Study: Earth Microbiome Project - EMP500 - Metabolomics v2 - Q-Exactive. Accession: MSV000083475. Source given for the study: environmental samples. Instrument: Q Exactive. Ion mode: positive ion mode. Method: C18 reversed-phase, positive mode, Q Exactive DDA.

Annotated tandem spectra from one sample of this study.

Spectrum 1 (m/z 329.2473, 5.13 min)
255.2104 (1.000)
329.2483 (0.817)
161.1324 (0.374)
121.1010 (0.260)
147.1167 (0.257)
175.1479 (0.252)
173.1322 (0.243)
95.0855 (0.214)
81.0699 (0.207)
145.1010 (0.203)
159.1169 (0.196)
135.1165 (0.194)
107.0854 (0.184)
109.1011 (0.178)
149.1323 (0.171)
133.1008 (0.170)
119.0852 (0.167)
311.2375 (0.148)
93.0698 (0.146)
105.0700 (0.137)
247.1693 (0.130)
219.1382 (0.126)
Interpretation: Level 3: related to the [M+H-H2O]+ ion of Androsterone, CC12CCC3C(CCC4CC(O)CCC43C)C1CCC2=O, with +C3H4O (+56.0262 Da). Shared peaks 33, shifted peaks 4. Ion formula C22H33O2+. Treat the relationship as a lead only.
Peak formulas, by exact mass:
  m/z 329.2483 C22H33O2+ precursor
  m/z 311.2375 C22H31O+ (H2O lost)
  m/z 255.2104 C19H27+ (C3H6O2 lost)
  m/z 219.1382 C14H19O2+
  m/z 175.1479 C13H19+
  m/z 173.1322 C13H17+
  m/z 161.1324 C12H17+
  m/z 159.1169 C12H15+
  m/z 149.1323 C11H17+
  m/z 147.1167 C11H15+
  m/z 145.1010 C11H13+
  m/z 135.1165 C10H15+
  m/z 133.1008 C10H13+
  m/z 121.1010 C9H13+
  m/z 119.0852 C9H11+
  m/z 109.1011 C8H13+
  m/z 107.0854 C8H11+
  m/z 105.0700 C8H9+
  m/z 95.0855 C7H11+
  m/z 93.0698 C7H9+
  m/z 81.0699 C6H9+

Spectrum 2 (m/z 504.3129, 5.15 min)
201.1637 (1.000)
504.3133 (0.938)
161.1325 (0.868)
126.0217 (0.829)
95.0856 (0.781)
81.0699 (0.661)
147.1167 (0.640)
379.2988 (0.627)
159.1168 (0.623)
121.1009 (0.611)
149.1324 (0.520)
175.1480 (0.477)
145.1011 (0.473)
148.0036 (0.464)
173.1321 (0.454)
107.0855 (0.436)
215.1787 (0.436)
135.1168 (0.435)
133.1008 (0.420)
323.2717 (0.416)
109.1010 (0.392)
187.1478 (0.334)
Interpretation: Level 3: related to the [M+H-2H2O]+ ion of Tauro-Obeticholic acid, CCC1C(O)C2C3CCC(C(C)CCC(=O)NCCS(=O)(=O)O)C3(C)CCC2C2(C)CCC(O)CC12, with +C (+12.0000 Da). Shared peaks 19, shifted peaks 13. Ion formula C29H46NO4S+. The link is tentative.
Peak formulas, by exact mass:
  m/z 504.3133 C29H46NO4S+ precursor
  m/z 379.2988 C27H39O+
  m/z 215.1787 C16H23+
  m/z 201.1637 C15H21+
  m/z 187.1478 C14H19+
  m/z 175.1480 C13H19+
  m/z 173.1321 C13H17+
  m/z 161.1325 C12H17+
  m/z 159.1168 C12H15+
  m/z 149.1324 C11H17+
  m/z 147.1167 C11H15+
  m/z 145.1011 C11H13+
  m/z 135.1168 C10H15+
  m/z 133.1008 C10H13+
  m/z 126.0217 C2H8NO3S+
  m/z 121.1009 C9H13+
  m/z 109.1010 C8H13+
  m/z 107.0855 C8H11+
  m/z 95.0856 C7H11+
  m/z 81.0699 C6H9+

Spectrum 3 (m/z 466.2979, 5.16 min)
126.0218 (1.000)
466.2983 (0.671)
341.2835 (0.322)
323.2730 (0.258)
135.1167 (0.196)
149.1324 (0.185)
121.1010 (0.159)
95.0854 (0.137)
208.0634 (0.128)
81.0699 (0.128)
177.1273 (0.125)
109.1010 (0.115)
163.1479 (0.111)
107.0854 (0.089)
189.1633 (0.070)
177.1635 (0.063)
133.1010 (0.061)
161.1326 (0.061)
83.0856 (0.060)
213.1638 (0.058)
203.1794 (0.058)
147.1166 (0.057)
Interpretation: [M+H-H2O]+ of Taurolithocholic acid (C26H45NO5S); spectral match. CC(CCC(=O)NCCS(=O)(=O)O)C1CCC2C3CCC4CC(O)CCC4(C)C3CCC12C. Compound class: Steroids and steroid derivatives.
Peak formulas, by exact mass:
  m/z 466.2983 C26H44NO4S+ precursor
  m/z 341.2835 C24H37O+
  m/z 323.2730 C24H35+
  m/z 213.1638 C16H21+
  m/z 208.0634 C7H14NO4S+ from *C(C)CCC(=O)NCCS(=O)(=O)O
  m/z 203.1794 C15H23+
  m/z 189.1633 C14H21+
  m/z 177.1635 C13H21+
  m/z 177.1273 C12H17O+
  m/z 163.1479 C12H19+
  m/z 161.1326 C12H17+
  m/z 149.1324 C11H17+
  m/z 147.1166 C11H15+
  m/z 135.1167 C10H15+
  m/z 133.1010 C10H13+
  m/z 126.0218 C2H8NO3S+
  m/z 121.1010 C9H13+
  m/z 109.1010 C8H13+
  m/z 107.0854 C8H11+
  m/z 95.0854 C7H11+
  m/z 83.0856 C6H11+
  m/z 81.0699 C6H9+

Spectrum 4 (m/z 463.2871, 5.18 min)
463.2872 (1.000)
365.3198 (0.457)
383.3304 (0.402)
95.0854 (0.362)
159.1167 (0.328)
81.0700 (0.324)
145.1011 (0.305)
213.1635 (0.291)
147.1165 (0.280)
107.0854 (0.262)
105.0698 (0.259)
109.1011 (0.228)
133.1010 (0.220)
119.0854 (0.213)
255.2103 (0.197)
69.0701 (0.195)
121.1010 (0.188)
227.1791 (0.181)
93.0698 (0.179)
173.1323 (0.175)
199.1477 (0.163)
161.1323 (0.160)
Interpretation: Likely formula C27H46O6S ([M+H-2H2O]+, ion C27H43O4S+). Class: Steroids and steroid derivatives. Confidence 0.90.
Peak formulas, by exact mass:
  m/z 463.2872 C27H43O4S+ precursor
  m/z 383.3304 C27H43O+ (SO3 lost)
  m/z 365.3198 C27H41+ (H2O4S lost)
  m/z 255.2103 C19H27+
  m/z 227.1791 C17H23+
  m/z 213.1635 C16H21+
  m/z 199.1477 C15H19+
  m/z 173.1323 C13H17+
  m/z 161.1323 C12H17+
  m/z 159.1167 C12H15+
  m/z 147.1165 C11H15+
  m/z 145.1011 C11H13+
  m/z 133.1010 C10H13+
  m/z 121.1010 C9H13+
  m/z 119.0854 C9H11+
  m/z 109.1011 C8H13+
  m/z 107.0854 C8H11+
  m/z 105.0698 C8H9+
  m/z 95.0854 C7H11+
  m/z 93.0698 C7H9+
  m/z 81.0700 C6H9+
  m/z 69.0701 C5H9+

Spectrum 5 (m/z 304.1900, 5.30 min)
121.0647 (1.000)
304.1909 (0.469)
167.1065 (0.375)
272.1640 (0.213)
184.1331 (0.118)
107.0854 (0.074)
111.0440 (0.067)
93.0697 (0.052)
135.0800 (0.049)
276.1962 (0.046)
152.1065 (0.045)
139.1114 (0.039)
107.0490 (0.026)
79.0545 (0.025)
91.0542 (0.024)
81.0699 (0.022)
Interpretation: Ion formula C18H26NO3+; adduct and structure open. Confidence 0.95.
Peak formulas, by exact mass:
  m/z 304.1909 C18H26NO3+ precursor
  m/z 276.1962 C17H26NO2+ (CO lost)
  m/z 272.1640 C17H22NO2+ (CH4O lost)
  m/z 184.1331 C10H18NO2+
  m/z 167.1065 C10H15O2+
  m/z 152.1065 C9H14NO+
  m/z 135.0800 C9H11O+
  m/z 121.0647 C8H9O+
  m/z 111.0440 C6H7O2+
  m/z 107.0854 C8H11+
  m/z 93.0697 C7H9+

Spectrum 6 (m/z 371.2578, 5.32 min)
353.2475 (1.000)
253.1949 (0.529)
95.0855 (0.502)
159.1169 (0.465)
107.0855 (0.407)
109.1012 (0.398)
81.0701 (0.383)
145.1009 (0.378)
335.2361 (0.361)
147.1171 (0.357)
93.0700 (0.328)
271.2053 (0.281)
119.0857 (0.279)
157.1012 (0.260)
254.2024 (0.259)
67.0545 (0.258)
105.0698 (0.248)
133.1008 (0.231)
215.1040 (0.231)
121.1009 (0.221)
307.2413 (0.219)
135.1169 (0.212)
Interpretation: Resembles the [M+H-H2O]+ spectrum of Deoxycholic acid (CC(CCC(=O)O)C1CCC2C3CCC4CC(O)CCC4(C)C3CC(O)C12C, m/z 375.2894); the precursor differs by -H4. (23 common, 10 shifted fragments) Ion formula C24H35O3+. The link is tentative.
Peak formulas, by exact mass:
  m/z 353.2475 C24H33O2+ (H2O lost)
  m/z 335.2361 C24H31O+ (2 H2O lost)
  m/z 307.2413 C23H31+ (CH2O2 + H2O lost)
  m/z 159.1169 C12H15+
  m/z 157.1012 C12H13+
  m/z 147.1171 C11H15+
  m/z 145.1009 C11H13+
  m/z 135.1169 C10H15+
  m/z 133.1008 C10H13+
  m/z 121.1009 C9H13+
  m/z 119.0857 C9H11+
  m/z 109.1012 C8H13+
  m/z 107.0855 C8H11+
  m/z 105.0698 C8H9+
  m/z 95.0855 C7H11+
  m/z 93.0700 C7H9+
  m/z 81.0701 C6H9+
  m/z 67.0545 C5H7+

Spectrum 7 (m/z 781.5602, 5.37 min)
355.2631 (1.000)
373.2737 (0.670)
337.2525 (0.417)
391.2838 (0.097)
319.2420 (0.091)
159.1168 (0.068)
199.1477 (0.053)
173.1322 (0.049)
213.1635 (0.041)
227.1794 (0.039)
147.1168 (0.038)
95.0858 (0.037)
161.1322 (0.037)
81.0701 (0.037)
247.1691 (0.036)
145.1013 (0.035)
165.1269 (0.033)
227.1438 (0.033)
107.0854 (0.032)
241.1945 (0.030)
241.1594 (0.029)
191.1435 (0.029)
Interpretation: Ion formula C48H77O8+; adduct and structure open. Class: Steroids and steroid derivatives. Confidence 1.00.
Peak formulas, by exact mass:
  m/z 391.2838 C24H39O4+
  m/z 373.2737 C24H37O3+
  m/z 355.2631 C24H35O2+
  m/z 337.2525 C24H33O+
  m/z 319.2420 C24H31+
  m/z 213.1635 C16H21+
  m/z 199.1477 C15H19+
  m/z 173.1322 C13H17+
  m/z 159.1168 C12H15+

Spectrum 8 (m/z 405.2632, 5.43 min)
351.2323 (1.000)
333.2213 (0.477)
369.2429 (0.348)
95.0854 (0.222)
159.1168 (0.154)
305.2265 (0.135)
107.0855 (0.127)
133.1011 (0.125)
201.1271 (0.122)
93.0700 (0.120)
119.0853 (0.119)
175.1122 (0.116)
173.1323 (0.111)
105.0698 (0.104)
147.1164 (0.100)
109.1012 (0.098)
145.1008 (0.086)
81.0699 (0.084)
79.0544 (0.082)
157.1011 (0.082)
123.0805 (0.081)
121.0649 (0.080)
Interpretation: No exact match. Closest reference: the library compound, CC(CCC(=O)O)C1CCC2C3C(=O)C(O)C4CC(O)CCC4(C)C3CCC12C ([M+H]+ 407.2792), shifted by -2.0157 (-H2). 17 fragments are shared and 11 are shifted. So [M+H]+ of C24H36O5. The scaffold is a hypothesis.
Peak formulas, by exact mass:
  m/z 369.2429 C24H33O3+ (2 H2O lost)
  m/z 351.2323 C24H31O2+ (3 H2O lost)
  m/z 333.2213 C24H29O+ (H8O4 lost)
  m/z 305.2265 C23H29+
  m/z 175.1122 C12H15O+
  m/z 173.1323 C13H17+
  m/z 159.1168 C12H15+
  m/z 157.1011 C12H13+
  m/z 147.1164 C11H15+
  m/z 145.1008 C11H13+
  m/z 133.1011 C10H13+
  m/z 123.0805 C8H11O+
  m/z 121.0649 C8H9O+
  m/z 119.0853 C9H11+
  m/z 109.1012 C8H13+
  m/z 107.0855 C8H11+
  m/z 105.0698 C8H9+
  m/z 95.0854 C7H11+
  m/z 93.0700 C7H9+
  m/z 81.0699 C6H9+
  m/z 79.0544 C6H7+

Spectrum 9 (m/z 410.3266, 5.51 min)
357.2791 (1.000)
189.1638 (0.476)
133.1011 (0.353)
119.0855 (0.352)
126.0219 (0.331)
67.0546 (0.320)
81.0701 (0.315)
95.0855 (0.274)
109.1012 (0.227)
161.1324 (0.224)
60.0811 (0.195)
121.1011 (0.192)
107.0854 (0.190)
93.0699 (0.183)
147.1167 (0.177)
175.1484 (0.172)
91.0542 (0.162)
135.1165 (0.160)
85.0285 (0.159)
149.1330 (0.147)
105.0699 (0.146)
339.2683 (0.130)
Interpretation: Ion formula C24H44NO4+; adduct and structure open. Class: Steroids and steroid derivatives. Confidence 1.00.
Peak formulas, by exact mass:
  m/z 357.2791 C24H37O2+ (2 H2O + NH3 lost)
  m/z 339.2683 C24H35O+ (H9NO3 lost)
  m/z 189.1638 C14H21+
  m/z 175.1484 C13H19+
  m/z 161.1324 C12H17+
  m/z 149.1330 C11H17+
  m/z 147.1167 C11H15+
  m/z 135.1165 C10H15+
  m/z 133.1011 C10H13+
  m/z 121.1011 C9H13+
  m/z 119.0855 C9H11+
  m/z 109.1012 C8H13+
  m/z 107.0854 C8H11+
  m/z 105.0699 C8H9+
  m/z 95.0855 C7H11+
  m/z 93.0699 C7H9+
  m/z 91.0542 C7H7+
  m/z 85.0285 C4H5O2+
  m/z 81.0701 C6H9+
  m/z 67.0546 C5H7+

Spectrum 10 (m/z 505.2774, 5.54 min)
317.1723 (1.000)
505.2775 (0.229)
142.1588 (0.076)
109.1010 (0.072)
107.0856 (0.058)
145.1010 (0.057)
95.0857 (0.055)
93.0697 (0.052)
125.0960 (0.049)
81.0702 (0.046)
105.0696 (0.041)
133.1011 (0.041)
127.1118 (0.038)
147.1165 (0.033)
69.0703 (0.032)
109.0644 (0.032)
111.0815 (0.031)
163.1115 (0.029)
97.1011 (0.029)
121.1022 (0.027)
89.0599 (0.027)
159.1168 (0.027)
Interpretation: Likely formula C26H42O8 ([M+Na]+, ion C26H42NaO8+). Confidence 0.92.
Peak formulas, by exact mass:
  m/z 505.2775 C26H42NaO8+ precursor
  m/z 317.1723 C17H26NaO4+
  m/z 145.1010 C11H13+
  m/z 133.1011 C10H13+
  m/z 125.0960 C8H13O+
  m/z 109.1010 C8H13+
  m/z 107.0856 C8H11+
  m/z 105.0696 C8H9+
  m/z 95.0857 C7H11+
  m/z 93.0697 C7H9+
  m/z 81.0702 C6H9+

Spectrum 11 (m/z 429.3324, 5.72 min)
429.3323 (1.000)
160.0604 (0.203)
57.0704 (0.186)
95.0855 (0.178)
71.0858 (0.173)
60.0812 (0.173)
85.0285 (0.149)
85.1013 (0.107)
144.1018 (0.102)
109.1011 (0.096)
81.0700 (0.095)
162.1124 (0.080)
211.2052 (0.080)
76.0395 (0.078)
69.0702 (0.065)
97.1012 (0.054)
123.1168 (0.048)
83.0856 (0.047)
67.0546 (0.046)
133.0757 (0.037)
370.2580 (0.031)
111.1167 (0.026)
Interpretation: Likely formula C23H44N2O5 ([M+H]+, ion C23H45N2O5+). Class: Carboxylic acids and derivatives. Confidence 0.92.
Peak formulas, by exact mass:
  m/z 429.3323 C23H45N2O5+ precursor
  m/z 370.2580 C20H36NO5+ (C3H9N lost)
  m/z 211.2052 C14H27O+
  m/z 162.1124 C7H16NO3+
  m/z 160.0604 C6H10NO4+
  m/z 144.1018 C7H14NO2+
  m/z 133.0757 C8H9N2+
  m/z 123.1168 C9H15+
  m/z 111.1167 C8H15+
  m/z 109.1011 C8H13+
  m/z 97.1012 C7H13+
  m/z 95.0855 C7H11+
  m/z 85.1013 C6H13+
  m/z 85.0285 C4H5O2+
  m/z 83.0856 C6H11+
  m/z 81.0700 C6H9+
  m/z 76.0395 C2H6NO2+
  m/z 71.0858 C5H11+
  m/z 69.0702 C5H9+
  m/z 67.0546 C5H7+
  m/z 60.0812 C3H10N+
  m/z 57.0704 C4H9+
Ranked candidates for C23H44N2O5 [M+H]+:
  CCCCCCCCCCCCCC(=O)NCC(=O)OC(CC(=O)[O-])C[N+](C)(C)C (in silico), p=0.22
  not listed, p=0.78

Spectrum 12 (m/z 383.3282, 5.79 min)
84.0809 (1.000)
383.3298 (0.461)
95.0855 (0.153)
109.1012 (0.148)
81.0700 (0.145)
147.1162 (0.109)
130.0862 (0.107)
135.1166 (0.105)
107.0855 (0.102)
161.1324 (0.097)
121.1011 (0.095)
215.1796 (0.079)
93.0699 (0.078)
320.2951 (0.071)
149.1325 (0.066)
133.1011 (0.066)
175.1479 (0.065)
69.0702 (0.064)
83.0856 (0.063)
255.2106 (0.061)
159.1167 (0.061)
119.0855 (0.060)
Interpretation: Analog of FA 18:2 amide of lysine; mass difference -26.0157, -C2H2. (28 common, 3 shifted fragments) So [M+H]+ of C22H42N2O3. Suggests C2H2 fewer. The formula is firmer than the structure.
Peak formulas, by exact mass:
  m/z 383.3298 C22H43N2O3+ precursor
  m/z 320.2951 C21H38NO+ (CH5NO2 lost)
  m/z 175.1479 C13H19+
  m/z 161.1324 C12H17+
  m/z 159.1167 C12H15+
  m/z 149.1325 C11H17+
  m/z 147.1162 C11H15+
  m/z 135.1166 C10H15+
  m/z 133.1011 C10H13+
  m/z 130.0862 C6H12NO2+
  m/z 121.1011 C9H13+
  m/z 119.0855 C9H11+
  m/z 109.1012 C8H13+
  m/z 107.0855 C8H11+
  m/z 95.0855 C7H11+
  m/z 93.0699 C7H9+
  m/z 84.0809 C5H10N+
  m/z 83.0856 C6H11+
  m/z 81.0700 C6H9+
  m/z 69.0702 C5H9+
